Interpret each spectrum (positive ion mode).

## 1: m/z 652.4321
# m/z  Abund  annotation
652.4388  100
184.0726  18  C5H15NO4P+
245.1274  18
104.1064  16  C5H14NO+
634.4092  10
146.1047  9
132.1015  8  C6H14NO2+
70.0283  8  C3H4NO+
642.2668  8
524.2599  8
217.1321  7
121.1008  6  C9H13+
516.5245  5
71.9090  5
88.9680  5
107.0728  5  C7H9N+•
560.9286  5
364.9535  5
295.8666  5
130.8498  5
582.0591  5
108.1191  5
ID: [M+H]+ of PC O-28:6, C36H62NO7P (rule-based lipid annotation). Retention 7.4 min.

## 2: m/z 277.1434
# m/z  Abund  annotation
149.0228  100  C8H5O3+
259.1686  39
259.2049  22
249.1279  18
277.1425  18  precursor
259.1315  18  C16H19O3+ loss of H2O
217.1579  17
175.0744  16  C11H11O2+
233.1324  16
231.1734  14
221.1151  14
217.1213  13  C14H17O2+ loss of C2H4O2
203.1055  13  C13H15O2+ loss of C3H6O2
149.1323  12  C11H17+
231.1374  11  C15H19O2+ loss of CH2O2
109.1005  11  C8H13+
189.1261  11  C13H17O+ loss of C3H4O3
135.1161  11  C10H15+
121.1008  11  C9H13+
235.1661  11
203.0692  10  C12H11O3+ loss of C4H10O
161.0956  10  C11H13O+
ID: Composition C16H21O4+; not identified further. Retention 8.2 min.

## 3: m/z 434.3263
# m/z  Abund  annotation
434.3253  100  precursor
112.1116  65  C7H14N+
416.3148  34  C26H42NO3+ loss of H2O
177.1268  5  C12H17O+
398.3058  3
ID: Composition C26H44NO4+; not identified further. Likely class: Steroids and steroid derivatives. Retention 9.0 min.

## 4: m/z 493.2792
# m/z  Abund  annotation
91.0384  100  C3H7O3+
85.0279  99  C4H5O2+
93.0693  79  C7H9+
97.0279  77  C5H5O2+
119.0850  77  C9H11+
133.1006  75  C10H13+
331.2256  75  C21H31O3+
131.0849  69  C10H11+
95.0849  67  C7H11+
91.0537  64  C7H7+
127.0384  60  C6H7O3+
107.0850  58  C8H11+
81.0694  57  C6H9+
159.1162  57  C12H15+
121.1006  54  C9H13+
105.0693  54  C8H9+
145.1006  52  C11H13+
79.0537  52  C6H7+
147.1162  51  C11H15+
493.2749  51  precursor
73.0279  39  C3H5O2+
117.0693  39  C9H9+
ID: Composition C27H41O8+; not identified further. Retention 8.6 min.

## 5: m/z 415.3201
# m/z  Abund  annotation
273.2204  100  C19H29O+
255.2099  38  C19H27+
289.0676  18
397.3122  11
397.2388  8
89.0595  7
133.0856  7
271.2052  6  C19H27O+
161.1323  5  C12H17+
147.1167  5  C11H15+
121.1009  5  C9H13+
95.0850  5  C7H11+
145.1003  5  C11H13+
173.1318  5  C13H17+
215.1788  4  C16H23+
345.0967  4
109.1012  4  C8H13+
119.0857  4  C9H11+
133.1010  4  C10H13+
ID: Composition C27H43O3+; not identified further. Retention 8.4 min.

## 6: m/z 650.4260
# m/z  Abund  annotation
650.4241  100  precursor
70.0283  15  C3H4NO+
632.4135  14  C36H58NO8+ loss of H2O
155.1061  9  C9H15O2+
175.1476  8  C13H19+
633.4175  7
121.1006  7  C9H13+
280.1897  7  C16H26NO3+
257.1373  6  C13H21O5+
211.1322  5  C12H19O3+
111.0800  5  C7H11O+
298.2007  4  C16H28NO4+
211.1689  4  C13H23O2+
167.1060  4  C10H15O2+
137.0955  3  C9H13O+
135.1165  3  C10H15+
107.0849  3  C8H11+
614.4047  3  C36H56NO7+ loss of 2 H2O
185.1171  3  C10H17O3+
317.2108  3  C20H29O3+
193.1220  3  C12H17O2+
193.1581  3  C13H21O+
ID: Tentative composition C36H60NO9+. Retention 7.4 min.

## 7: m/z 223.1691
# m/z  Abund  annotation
223.1684  100  precursor
177.1632  35  C13H21+ loss of CH2O2
205.1580  17  C14H21O+ loss of H2O
121.1007  12  C9H13+
149.0957  6  C10H13O+ loss of C4H10O
187.1475  6  C14H19+ loss of 2 H2O
167.1061  5  C10H15O2+ loss of C4H8
161.1319  4  C12H17+ loss of C2H6O2
107.0850  3  C8H11+
95.0850  3  C7H11+
93.0693  2  C7H9+
81.0694  2  C6H9+
135.1163  2  C10H15+ loss of C4H8O2
149.1317  2  C11H17+ loss of C3H6O2
131.0851  2
97.1006  1  C7H13+
ID: C14H23O2+; most likely C14H22O2 as [M+H]+. No structure assigned. Retention 8.3 min.

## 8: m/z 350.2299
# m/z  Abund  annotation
350.2294  100  precursor
288.2291  3  C17H31NNaO+ loss of CH2O3
332.2184  2  C18H31NNaO3+ loss of H2O
332.2573  1
289.2331  1
314.2473  1
ID: C18H33NNaO4+; most likely C18H33NO4 as [M+Na]+. No structure assigned. Retention 7.9 min.

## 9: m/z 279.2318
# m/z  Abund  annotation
279.2314  100  precursor
95.0850  23  C7H11+
261.2205  22  C18H29O+ loss of H2O
81.0694  19  C6H9+
109.1006  19  C8H13+
137.1320  15  C10H17+
123.1163  14  C9H15+
135.1165  11  C10H15+
261.1842  11
261.1470  10
121.1007  9  C9H13+
163.1114  9  C11H15O+
233.1517  9
173.1318  9
67.0537  8  C5H7+
219.1375  8
159.1163  7
243.2090  7  C18H27+ loss of 2 H2O
149.1317  7  C11H17+
133.1010  6  C10H13+
107.0849  6  C8H11+
205.1224  6
ID: Composition C18H31O2+; not identified further. Retention 7.5 min.

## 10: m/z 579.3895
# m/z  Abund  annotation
255.2099  100  C19H27+
273.2203  16  C19H29O+
147.1161  7  C11H15+
256.2131  5
ID: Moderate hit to Timosaponin a1, CC1CCC2(OC1)OC1CC3C4CCC5CC(OC6OC(CO)C(O)C(O)C6O)CCC5(C)C4CCC3(C)C1C2C; C33H54O8 as [M+H]+. The formula is firmer than the structure. Retention 8.5 min.

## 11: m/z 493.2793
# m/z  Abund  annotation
493.2750  100  precursor
91.0386  61  C3H7O3+
85.0281  56  C4H5O2+
119.0852  54  C9H11+
133.1008  54  C10H13+
97.0280  53  C5H5O2+
93.0695  53  C7H9+
331.2262  52  C21H31O3+
91.0538  48  C7H7+
131.0853  46  C10H11+
95.0851  46  C7H11+
121.1008  41  C9H13+
145.1008  40  C11H13+
105.0695  39  C8H9+
79.0539  39  C6H7+
107.0852  38  C8H11+
81.0695  38  C6H9+
159.1165  38  C12H15+
127.0387  37  C6H7O3+
147.1165  35  C11H15+
117.0695  28  C9H9+
173.1320  28  C13H17+
ID: Composition C27H41O8+; not identified further. Retention 8.0 min.

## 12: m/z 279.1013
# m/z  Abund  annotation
223.0747  100  C15H11O2+ loss of C3H4O
251.0695  33  C16H11O3+ loss of C2H4
195.0799  23  C14H11O+ loss of C4H4O2
233.0589  14  C16H9O2+ loss of C2H6O
167.0850  10  C13H11+
224.0780  8
137.0957  4
ID: Composition C18H15O3+; not identified further. Retention 9.3 min.

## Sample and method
Source given for the study: environmental samples
MS platform: LTQ Orbitrap Elite
Run details: material: seawater or river water; method: LC-MS/MS positive mode, LTQ Orbitrap Elite; site: Border Field; extract: PPL solid-phase extraction; latitude and longitude as deposited: 32.54 N, 117.13 W; setting: surf zone
Dataset: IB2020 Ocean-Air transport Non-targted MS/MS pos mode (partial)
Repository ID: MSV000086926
